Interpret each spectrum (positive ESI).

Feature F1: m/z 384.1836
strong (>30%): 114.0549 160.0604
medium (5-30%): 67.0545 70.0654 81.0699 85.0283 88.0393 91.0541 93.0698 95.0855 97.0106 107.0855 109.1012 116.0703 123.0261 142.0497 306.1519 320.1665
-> Ion formula probably C19H30NO5S+. This ion alone may not settle the call. Confidence 0.64. Elutes at 4.2 min.
Peak assignments: 67.0545 C5H7+; 70.0654 C4H8N+; 81.0699 C6H9+; 85.0283 C4H5O2+; 88.0393 C3H6NO2+; 91.0541 C7H7+; 93.0698 C7H9+; 95.0855 C7H11+; 97.0106 C5H5S+; 107.0855 C8H11+; 109.1012 C8H13+; 114.0549 C5H8NO2+; 116.0703 C5H10NO2+; 123.0261 C7H7S+; 142.0497 C6H8NO3+; 160.0604 C6H10NO4+; 306.1519 C17H24NO2S+ (C2H6O3 lost); 320.1665 C18H26NO2S+ (CH2O2 + H2O lost)

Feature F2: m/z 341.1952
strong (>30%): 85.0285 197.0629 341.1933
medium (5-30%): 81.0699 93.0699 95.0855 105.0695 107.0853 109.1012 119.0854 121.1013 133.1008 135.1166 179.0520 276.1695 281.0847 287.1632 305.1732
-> Ion formula C18H29O6+; adduct and structure open. Confidence 0.98. Elutes at 4.2 min.
Peak assignments: 81.0699 C6H9+; 85.0285 C4H5O2+; 93.0699 C7H9+; 95.0855 C7H11+; 105.0695 C8H9+; 107.0853 C8H11+; 109.1012 C8H13+; 119.0854 C9H11+; 121.1013 C9H13+; 133.1008 C10H13+; 135.1166 C10H15+; 287.1632 C18H23O3+ (3 H2O lost); 341.1933 C18H29O6+ precursor

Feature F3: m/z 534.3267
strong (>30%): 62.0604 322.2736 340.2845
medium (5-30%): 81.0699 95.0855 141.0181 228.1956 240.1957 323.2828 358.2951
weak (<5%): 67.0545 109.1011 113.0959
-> Ion formula C26H48NO10+; adduct and structure open. Confidence 1.00. Elutes at 4.2 min.
Peak assignments: 62.0604 C2H8NO+; 67.0545 C5H7+; 81.0699 C6H9+; 95.0855 C7H11+; 109.1011 C8H13+; 113.0959 C7H13O+; 141.0181 C6H5O4+; 228.1956 C13H26NO2+; 240.1957 C14H26NO2+; 322.2736 C20H36NO2+; 340.2845 C20H38NO3+; 358.2951 C20H40NO4+

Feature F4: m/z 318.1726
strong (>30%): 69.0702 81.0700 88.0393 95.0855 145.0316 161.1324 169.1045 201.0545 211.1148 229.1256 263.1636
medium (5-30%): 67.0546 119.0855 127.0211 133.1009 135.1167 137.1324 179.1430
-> Ion C15H28NO4S+, likely [M+H]+ of C15H27NO4S; structure open. Class: Carboxylic acids and derivatives. Confidence 0.75. Elutes at 4.2 min.
Chance of each structure for C15H27NO4S [M+H]+: CCCCCCC=CCC(CC(=O)O)SCC(N)C(=O)O (in silico), p=0.05; CCCCCCCC1CC(SCC(N)C(=O)O)CC(=O)O1 (in silico), p=0.05; none of these, p=0.90
Peak assignments: 67.0546 C5H7+; 69.0702 C5H9+; 81.0700 C6H9+; 88.0393 C3H6NO2+; 95.0855 C7H11+; 119.0855 C9H11+; 127.0211 C6H7OS+; 133.1009 C10H13+; 135.1167 C10H15+; 137.1324 C10H17+; 145.0316 C6H9O2S+; 161.1324 C12H17+; 169.1045 C10H17S+; 179.1430 C12H19O+; 211.1148 C12H19OS+; 229.1256 C12H21O2S+ (C3H7NO2 lost)

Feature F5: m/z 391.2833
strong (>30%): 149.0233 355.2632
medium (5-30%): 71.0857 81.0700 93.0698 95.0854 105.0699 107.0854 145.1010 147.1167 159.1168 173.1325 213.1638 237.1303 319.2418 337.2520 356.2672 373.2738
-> Ion formula C24H39O4+; adduct and structure open. Class: Steroids and steroid derivatives. Confidence 1.00. Elutes at 4.3 min.
Peak assignments: 71.0857 C5H11+; 81.0700 C6H9+; 93.0698 C7H9+; 95.0854 C7H11+; 105.0699 C8H9+; 107.0854 C8H11+; 145.1010 C11H13+; 147.1167 C11H15+; 149.0233 C8H5O3+; 159.1168 C12H15+; 173.1325 C13H17+; 213.1638 C16H21+; 319.2418 C24H31+ (H8O4 lost); 337.2520 C24H33O+ (3 H2O lost); 355.2632 C24H35O2+ (2 H2O lost); 373.2738 C24H37O3+ (H2O lost)

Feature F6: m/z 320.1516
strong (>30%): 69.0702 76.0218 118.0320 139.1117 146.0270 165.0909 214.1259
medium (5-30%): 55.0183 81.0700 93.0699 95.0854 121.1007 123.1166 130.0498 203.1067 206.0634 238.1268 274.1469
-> Ion C14H26NO5S+, likely [M+H]+ of C14H25NO5S; structure open. Class: Carboxylic acids and derivatives. Confidence 0.93. Elutes at 4.3 min.
Chance of each structure for C14H25NO5S [M+H]+: CCCCCC1OC(O)CC1SCC(NC(C)=O)C(=O)O, p=0.15; CCCCCC(O)C(CC=O)SCC(NC(C)=O)C(=O)O, p=0.04; CCCCCCC(CC(=O)O)SCC(NC(C)=O)C(=O)O (in silico), p=0.04; none of these, p=0.77
Peak assignments: 55.0183 C3H3O+; 69.0702 C5H9+; 76.0218 C2H6NS+; 81.0700 C6H9+; 93.0699 C7H9+; 95.0854 C7H11+; 118.0320 C4H8NOS+; 121.1007 C9H13+; 123.1166 C9H15+; 130.0498 C5H8NO3+; 139.1117 C9H15O+; 146.0270 C5H8NO2S+; 165.0909 C10H13O2+; 203.1067 C13H15O2+; 206.0634 C11H12NOS+; 214.1259 C11H20NOS+; 238.1268 C13H20NOS+ (CH6O4 lost); 274.1469 C13H24NO3S+ (CH2O2 lost)

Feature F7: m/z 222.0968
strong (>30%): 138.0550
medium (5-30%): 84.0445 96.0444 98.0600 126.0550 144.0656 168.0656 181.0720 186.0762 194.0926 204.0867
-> [M+H]+, C8H15NO6, CC(=O)NC1C(O)OC(CO)C(O)C1O, N-acetylglucosamine [level 2] Could also be N-Acetyl-D-Mannosamine (CC(O)=NC(C=O)C(O)C(O)C(O)CO). Elutes at 4.4 min.
Peak assignments: 84.0445 C4H6NO+; 96.0444 C5H6NO+; 98.0600 C5H8NO+; 126.0550 C6H8NO2+ (C2H8O4 lost); 138.0550 C7H8NO2+ (CH8O4 lost); 144.0656 C6H10NO3+ (C2H6O3 lost); 168.0656 C8H10NO3+ (3 H2O lost); 186.0762 C8H12NO4+ (2 H2O lost); 204.0867 C8H14NO5+ (H2O lost)

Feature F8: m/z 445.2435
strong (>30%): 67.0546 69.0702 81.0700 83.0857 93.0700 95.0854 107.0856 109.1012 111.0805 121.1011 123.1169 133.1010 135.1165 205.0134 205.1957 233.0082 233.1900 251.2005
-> Ion formula C22H37O9+; adduct and structure open. Confidence 0.96. Elutes at 4.4 min.
Peak assignments: 67.0546 C5H7+; 69.0702 C5H9+; 81.0700 C6H9+; 83.0857 C6H11+; 93.0700 C7H9+; 95.0854 C7H11+; 107.0856 C8H11+; 109.1012 C8H13+; 111.0805 C7H11O+; 121.1011 C9H13+; 123.1169 C9H15+; 133.1010 C10H13+; 135.1165 C10H15+; 205.1957 C15H25+; 233.1900 C16H25O+; 251.2005 C16H27O2+

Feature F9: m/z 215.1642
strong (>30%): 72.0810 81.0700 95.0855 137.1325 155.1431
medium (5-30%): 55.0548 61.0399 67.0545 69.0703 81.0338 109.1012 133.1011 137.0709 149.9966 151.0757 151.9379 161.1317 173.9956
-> Ion C12H23O3+, likely [M+H]+ of C12H22O3; structure open. Confidence 0.94. Elutes at 4.4 min.
Chance of each structure for C12H22O3 [M+H]+: CCCCCCC1CC(OC(C)=O)CO1, p=0.10; none of these, p=0.90
Peak assignments: 55.0548 C4H7+; 67.0545 C5H7+; 69.0703 C5H9+; 81.0338 C5H5O+; 81.0700 C6H9+; 95.0855 C7H11+; 109.1012 C8H13+; 133.1011 C10H13+ (C2H10O3 lost); 137.1325 C10H17+ (C2H6O3 lost); 155.1431 C10H19O+ (C2H4O2 lost); 161.1317 C12H17+ (3 H2O lost)

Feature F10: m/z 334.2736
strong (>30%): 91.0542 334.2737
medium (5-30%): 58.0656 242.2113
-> Ion C21H36NO2+, likely [M]+ of C21H36NO2; structure open. Class: Benzene and substituted derivatives. Confidence 0.98. Elutes at 4.4 min.
Chance of each structure for C21H36NO2 [M]+: C[N+](C)(CCCCCCCCCCCC(=O)O)Cc1ccccc1 (in silico), p=0.20; none of these, p=0.80
Peak assignments: 58.0656 C3H8N+; 91.0542 C7H7+; 242.2113 C14H28NO2+ (C7H8 lost); 334.2737 C21H36NO2+ precursor

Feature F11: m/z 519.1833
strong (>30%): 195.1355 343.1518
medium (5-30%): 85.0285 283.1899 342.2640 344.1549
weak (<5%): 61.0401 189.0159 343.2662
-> Ion C24H32NaO11+, likely [M+Na]+ of C24H32O11; structure open. Confidence 0.90. Elutes at 4.4 min.
Peak assignments: 85.0285 C4H5O2+; 189.0159 C8H6NaO4+; 195.1355 C10H20NaO2+; 283.1899 C16H27O4+; 343.1518 C18H24NaO5+

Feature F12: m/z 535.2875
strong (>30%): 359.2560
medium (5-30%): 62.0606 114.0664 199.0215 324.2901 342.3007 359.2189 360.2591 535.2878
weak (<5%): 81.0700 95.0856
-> Ion C27H44NaO9+, likely [M+Na]+ of C27H44O9; structure open. Confidence 0.94. Elutes at 4.5 min.
Peak assignments: 81.0700 C6H9+; 95.0856 C7H11+; 199.0215 C6H8NaO6+; 359.2189 C20H32NaO4+; 359.2560 C21H36NaO3+; 535.2878 C27H44NaO9+ precursor

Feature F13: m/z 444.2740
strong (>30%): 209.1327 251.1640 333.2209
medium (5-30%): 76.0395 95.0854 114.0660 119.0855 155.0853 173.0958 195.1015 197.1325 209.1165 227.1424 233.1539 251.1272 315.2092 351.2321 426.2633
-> Ion formula C26H38NO5+; adduct and structure open. Class: Steroids and steroid derivatives. Confidence 0.93. Elutes at 4.6 min.
Peak assignments: 76.0395 C2H6NO2+; 95.0854 C7H11+; 119.0855 C9H11+; 155.0853 C12H11+; 173.0958 C12H13O+; 195.1015 C11H15O3+; 197.1325 C15H17+; 209.1165 C12H17O3+; 209.1327 C16H17+; 227.1424 C16H19O+; 233.1539 C15H21O2+; 251.1272 C14H19O4+; 251.1640 C15H23O3+; 333.2209 C24H29O+; 351.2321 C24H31O2+ (C2H7NO3 lost); 426.2633 C26H36NO4+ (H2O lost)

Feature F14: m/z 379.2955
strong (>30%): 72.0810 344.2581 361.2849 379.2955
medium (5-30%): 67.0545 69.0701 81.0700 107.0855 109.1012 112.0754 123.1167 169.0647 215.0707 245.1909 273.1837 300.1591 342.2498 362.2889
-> Ion C22H39N2O3+, likely [M+H]+ of C22H38N2O3; structure open. Confidence 0.84. Elutes at 4.6 min.
Peak assignments: 67.0545 C5H7+; 69.0701 C5H9+; 72.0810 C4H10N+; 81.0700 C6H9+; 107.0855 C8H11+; 109.1012 C8H13+; 112.0754 C6H10NO+; 123.1167 C9H15+; 169.0647 C12H9O+; 245.1909 C17H25O+; 344.2581 C22H34NO2+ (H2O + NH3 lost); 361.2849 C22H37N2O2+ (H2O lost); 379.2955 C22H39N2O3+ precursor

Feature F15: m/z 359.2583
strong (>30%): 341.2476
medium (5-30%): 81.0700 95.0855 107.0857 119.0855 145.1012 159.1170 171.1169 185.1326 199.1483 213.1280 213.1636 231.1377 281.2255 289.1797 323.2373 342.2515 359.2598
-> Ion formula C23H35O3+; adduct and structure open. Class: Steroids and steroid derivatives. Confidence 1.00. Elutes at 4.6 min.
Peak assignments: 81.0700 C6H9+; 95.0855 C7H11+; 107.0857 C8H11+; 119.0855 C9H11+; 145.1012 C11H13+; 159.1170 C12H15+; 171.1169 C13H15+; 185.1326 C14H17+; 199.1483 C15H19+; 213.1280 C15H17O+; 213.1636 C16H21+; 231.1377 C15H19O2+; 281.2255 C21H29+ (C2H6O3 lost); 289.1797 C18H25O3+ (C5H10 lost); 323.2373 C23H31O+ (2 H2O lost); 341.2476 C23H33O2+ (H2O lost); 359.2598 C23H35O3+ precursor

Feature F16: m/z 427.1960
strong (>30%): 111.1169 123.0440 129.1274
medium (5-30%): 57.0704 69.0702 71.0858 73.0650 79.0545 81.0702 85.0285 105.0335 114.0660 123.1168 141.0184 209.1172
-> Ion C21H31O9+, likely [M+H]+ of C21H30O9; structure open. Confidence 0.98. Elutes at 4.6 min.
Peak assignments: 57.0704 C4H9+; 69.0702 C5H9+; 71.0858 C5H11+; 73.0650 C4H9O+; 79.0545 C6H7+; 81.0702 C6H9+; 85.0285 C4H5O2+; 105.0335 C7H5O+; 111.1169 C8H15+; 123.0440 C7H7O2+; 123.1168 C9H15+; 129.1274 C8H17O+; 141.0184 C6H5O4+; 209.1172 C12H17O3+

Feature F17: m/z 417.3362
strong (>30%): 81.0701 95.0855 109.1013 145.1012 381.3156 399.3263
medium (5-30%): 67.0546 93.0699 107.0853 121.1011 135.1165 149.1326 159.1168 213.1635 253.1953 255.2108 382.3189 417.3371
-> Ion formula C27H45O3+; adduct and structure open. Class: Steroids and steroid derivatives. Confidence 1.00. Elutes at 4.7 min.
Peak assignments: 67.0546 C5H7+; 81.0701 C6H9+; 93.0699 C7H9+; 95.0855 C7H11+; 107.0853 C8H11+; 109.1013 C8H13+; 121.1011 C9H13+; 135.1165 C10H15+; 145.1012 C11H13+; 149.1326 C11H17+; 159.1168 C12H15+; 213.1635 C16H21+; 255.2108 C19H27+; 381.3156 C27H41O+ (2 H2O lost); 399.3263 C27H43O2+ (H2O lost); 417.3371 C27H45O3+ precursor

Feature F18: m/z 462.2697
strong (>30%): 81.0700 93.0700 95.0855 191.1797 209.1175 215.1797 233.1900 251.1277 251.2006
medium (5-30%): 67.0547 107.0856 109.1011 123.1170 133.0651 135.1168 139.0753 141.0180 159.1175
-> Ion C22H40NO9+, likely [M+NH4]+ of C22H36O9; structure open. Confidence 0.95. Elutes at 4.7 min.
Peak assignments: 67.0547 C5H7+; 81.0700 C6H9+; 93.0700 C7H9+; 95.0855 C7H11+; 107.0856 C8H11+; 109.1011 C8H13+; 123.1170 C9H15+; 133.0651 C9H9O+; 135.1168 C10H15+; 139.0753 C8H11O2+; 141.0180 C6H5O4+; 159.1175 C12H15+; 191.1797 C14H23+; 209.1175 C12H17O3+; 215.1797 C16H23+; 233.1900 C16H25O+; 251.1277 C14H19O4+; 251.2006 C16H27O2+

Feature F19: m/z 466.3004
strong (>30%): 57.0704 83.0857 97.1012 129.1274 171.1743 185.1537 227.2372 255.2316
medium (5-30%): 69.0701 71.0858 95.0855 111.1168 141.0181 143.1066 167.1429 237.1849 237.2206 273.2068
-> Ion C22H44NO9+, likely [M+NH4]+ of C22H40O9; structure open. Confidence 0.97. Elutes at 4.7 min.
Peak assignments: 57.0704 C4H9+; 69.0701 C5H9+; 71.0858 C5H11+; 83.0857 C6H11+; 95.0855 C7H11+; 97.1012 C7H13+; 111.1168 C8H15+; 129.1274 C8H17O+; 141.0181 C6H5O4+; 143.1066 C8H15O2+; 167.1429 C11H19O+; 171.1743 C11H23O+; 185.1537 C11H21O2+; 227.2372 C15H31O+; 237.1849 C15H25O2+; 237.2206 C16H29O+; 255.2316 C16H31O2+; 273.2068 C15H29O4+

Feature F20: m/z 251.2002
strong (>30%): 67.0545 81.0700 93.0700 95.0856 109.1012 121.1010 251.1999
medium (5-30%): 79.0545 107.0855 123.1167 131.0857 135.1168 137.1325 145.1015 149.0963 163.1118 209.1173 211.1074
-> Ion formula C16H27O2+; adduct and structure open. Class: Fatty Acyls. Confidence 1.00. Co-elutes with F18, which gives this ion as a fragment: possibly formed in the source. Elutes at 4.8 min.
Peak assignments: 67.0545 C5H7+; 79.0545 C6H7+; 81.0700 C6H9+; 93.0700 C7H9+; 95.0856 C7H11+; 107.0855 C8H11+; 109.1012 C8H13+; 121.1010 C9H13+; 123.1167 C9H15+; 131.0857 C10H11+; 135.1168 C10H15+; 137.1325 C10H17+; 149.0963 C10H13O+; 163.1118 C11H15O+ (C5H12O lost); 251.1999 C16H27O2+ precursor

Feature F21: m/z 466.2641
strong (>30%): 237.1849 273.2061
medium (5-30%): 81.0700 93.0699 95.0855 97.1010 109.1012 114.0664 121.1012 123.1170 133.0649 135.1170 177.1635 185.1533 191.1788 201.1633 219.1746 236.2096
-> Ion C21H40NO10+, likely [M+NH4]+ of C21H36O10; structure open. Confidence 0.96. Elutes at 4.8 min.
Peak assignments: 81.0700 C6H9+; 93.0699 C7H9+; 95.0855 C7H11+; 97.1010 C7H13+; 109.1012 C8H13+; 121.1012 C9H13+; 123.1170 C9H15+; 133.0649 C9H9O+; 135.1170 C10H15+; 177.1635 C13H21+; 185.1533 C11H21O2+; 191.1788 C14H23+; 201.1633 C15H21+; 219.1746 C15H23O+; 237.1849 C15H25O2+; 273.2061 C15H29O4+

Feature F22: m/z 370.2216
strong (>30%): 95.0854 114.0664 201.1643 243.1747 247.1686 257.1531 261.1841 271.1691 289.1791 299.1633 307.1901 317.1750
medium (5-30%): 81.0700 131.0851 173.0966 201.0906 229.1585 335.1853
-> Ion C19H32NO6+, likely [M+NH4]+ of C19H28O6; structure open. Confidence 0.98. Elutes at 4.8 min.
Peak assignments: 81.0700 C6H9+; 95.0854 C7H11+; 131.0851 C10H11+; 173.0966 C12H13O+; 201.0906 C13H13O2+; 201.1643 C15H21+; 229.1585 C16H21O+; 243.1747 C17H23O+; 247.1686 C16H23O2+; 257.1531 C17H21O2+; 261.1841 C17H25O2+; 271.1691 C18H23O2+ (CH9NO4 lost); 289.1791 C18H25O3+ (CH7NO3 lost); 299.1633 C19H23O3+ (H9NO3 lost); 307.1901 C18H27O4+ (CH5NO2 lost); 317.1750 C19H25O4+ (2 H2O + NH3 lost); 335.1853 C19H27O5+ (H2O + NH3 lost)

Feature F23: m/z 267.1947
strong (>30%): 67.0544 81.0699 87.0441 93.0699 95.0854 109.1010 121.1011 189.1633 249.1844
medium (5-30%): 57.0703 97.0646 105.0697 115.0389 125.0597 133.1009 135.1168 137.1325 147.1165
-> Ion formula C16H27O3+; adduct and structure open. Confidence 1.00. Elutes at 4.9 min.
Peak assignments: 57.0703 C4H9+; 67.0544 C5H7+; 81.0699 C6H9+; 87.0441 C4H7O2+; 93.0699 C7H9+; 95.0854 C7H11+; 97.0646 C6H9O+; 105.0697 C8H9+; 109.1010 C8H13+; 115.0389 C5H7O3+; 121.1011 C9H13+; 125.0597 C7H9O2+; 133.1009 C10H13+; 135.1168 C10H15+; 137.1325 C10H17+; 147.1165 C11H15+; 189.1633 C14H21+ (C2H6O3 lost); 249.1844 C16H25O2+ (H2O lost)

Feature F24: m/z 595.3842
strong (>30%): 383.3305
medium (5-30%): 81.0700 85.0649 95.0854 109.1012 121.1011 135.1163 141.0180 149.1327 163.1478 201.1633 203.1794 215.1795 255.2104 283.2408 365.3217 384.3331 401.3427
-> Ion formula C33H55O9+; adduct and structure open. Class: Steroids and steroid derivatives. Confidence 0.99. Elutes at 4.9 min.
Peak assignments: 81.0700 C6H9+; 85.0649 C5H9O+; 95.0854 C7H11+; 109.1012 C8H13+; 121.1011 C9H13+; 135.1163 C10H15+; 141.0180 C6H5O4+; 149.1327 C11H17+; 163.1478 C12H19+; 201.1633 C15H21+; 203.1794 C15H23+; 215.1795 C16H23+; 255.2104 C19H27+; 283.2408 C21H31+; 365.3217 C27H41+; 383.3305 C27H43O+; 401.3427 C27H45O2+

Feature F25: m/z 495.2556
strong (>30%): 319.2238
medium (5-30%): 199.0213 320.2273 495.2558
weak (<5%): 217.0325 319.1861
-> Ion C24H40NaO9+, likely [M+Na]+ of C24H40O9; structure open. Confidence 0.96. Elutes at 5.1 min.
Peak assignments: 199.0213 C6H8NaO6+; 217.0325 C6H10NaO7+; 319.2238 C18H32NaO3+; 495.2558 C24H40NaO9+ precursor

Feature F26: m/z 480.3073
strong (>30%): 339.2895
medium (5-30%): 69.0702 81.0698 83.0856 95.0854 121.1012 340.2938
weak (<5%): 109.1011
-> [M+H]+ of LPE 18:1, C23H46NO7P (rule-based lipid annotation). Elutes at 6.2 min.
Peak assignments: 69.0702 C5H9+; 81.0698 C6H9+; 83.0856 C6H11+; 95.0854 C7H11+; 109.1011 C8H13+; 121.1012 C9H13+; 339.2895 C21H39O3+

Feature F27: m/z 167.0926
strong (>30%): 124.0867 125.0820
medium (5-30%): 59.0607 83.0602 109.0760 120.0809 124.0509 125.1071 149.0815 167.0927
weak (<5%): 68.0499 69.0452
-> Ion formula C7H11N4O+; adduct and structure open. Class: Organonitrogen compounds. Confidence 0.98. Elutes at 10.5 min.
Peak assignments: 59.0607 C2H7N2+; 68.0499 C4H6N+ (C3H5N3O lost); 69.0452 C3H5N2+ (C4H6N2O lost); 83.0602 C4H7N2+ (C3H4N2O lost); 109.0760 C6H9N2+ (CH2N2O lost); 124.0509 C5H6N3O+ (C2H5N lost); 124.0867 C6H10N3+ (HNCO lost); 125.0820 C5H9N4+ (C2H2O lost); 149.0815 C7H9N4+ (H2O lost); 167.0927 C7H11N4O+ precursor

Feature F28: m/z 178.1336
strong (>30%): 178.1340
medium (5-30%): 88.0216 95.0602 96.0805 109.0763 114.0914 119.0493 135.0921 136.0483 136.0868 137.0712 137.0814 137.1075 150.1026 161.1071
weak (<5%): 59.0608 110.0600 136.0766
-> Ion formula C10H16N3+; adduct and structure open. Confidence 0.97. Elutes at 11.7 min.
Peak assignments: 59.0608 C2H7N2+; 95.0602 C5H7N2+ (C5H9N lost); 96.0805 C6H10N+ (C4H6N2 lost); 109.0763 C6H9N2+ (C4H7N lost); 135.0921 C8H11N2+ (C2H5N lost); 136.0868 C7H10N3+ (C3H6 lost); 137.1075 C8H13N2+ (C2H3N lost); 150.1026 C8H12N3+ (C2H4 lost); 161.1071 C10H13N2+ (NH3 lost); 178.1340 C10H16N3+ precursor

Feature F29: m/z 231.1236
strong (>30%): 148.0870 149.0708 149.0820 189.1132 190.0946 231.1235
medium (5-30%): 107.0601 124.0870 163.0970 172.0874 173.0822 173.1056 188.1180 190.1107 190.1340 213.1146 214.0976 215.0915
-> Ion formula C12H15N4O+; adduct and structure open. Confidence 0.99. Elutes at 11.7 min.
Peak assignments: 107.0601 C6H7N2+; 124.0870 C6H10N3+; 148.0870 C8H10N3+ (C4H5NO lost); 149.0708 C8H9N2O+ (C4H6N2 lost); 149.0820 C7H9N4+ (C5H6O lost); 163.0970 C8H11N4+ (C4H4O lost); 172.0874 C10H10N3+ (C2H5NO lost); 173.0822 C9H9N4+ (C3H6O lost); 188.1180 C11H14N3+ (HNCO lost); 189.1132 C10H13N4+ (C2H2O lost); 190.1107 C11H14N2O+•; 214.0976 C12H12N3O+ (NH3 lost); 231.1235 C12H15N4O+ precursor

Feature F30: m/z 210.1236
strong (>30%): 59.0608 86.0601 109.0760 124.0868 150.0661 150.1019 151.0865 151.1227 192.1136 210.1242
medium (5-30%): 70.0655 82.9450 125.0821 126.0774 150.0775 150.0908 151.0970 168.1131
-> Ion C10H16N3O2+, likely [M+H]+ of C10H15N3O2; structure open. Confidence 0.75. Elutes at 11.8 min.
Peak assignments: 59.0608 C2H7N2+; 70.0655 C4H8N+; 86.0601 C4H8NO+; 109.0760 C6H9N2+; 124.0868 C6H10N3+ (C4H6O2 lost); 150.0661 C7H8N3O+ (C3H8O lost); 150.0908 C9H12NO+ (CH4N2O lost); 150.1019 C8H12N3+ (C2H4O2 lost); 151.0865 C8H11N2O+ (C2H5NO lost); 151.1227 C9H15N2+ (CHNO2 lost); 168.1131 C8H14N3O+ (C2H2O lost); 192.1136 C10H14N3O+ (H2O lost); 210.1242 C10H16N3O2+ precursor

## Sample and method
Organism: Homo sapiens
Mass spectrometer: Q Exactive
Material: urine
Method: C18 RP-UHPLC, positive mode, Q Exactive
Clinical group: no diabetes, overweight
Data set: IIN - Seed Urine Data
Keywords: Urine, Diabetes, Human
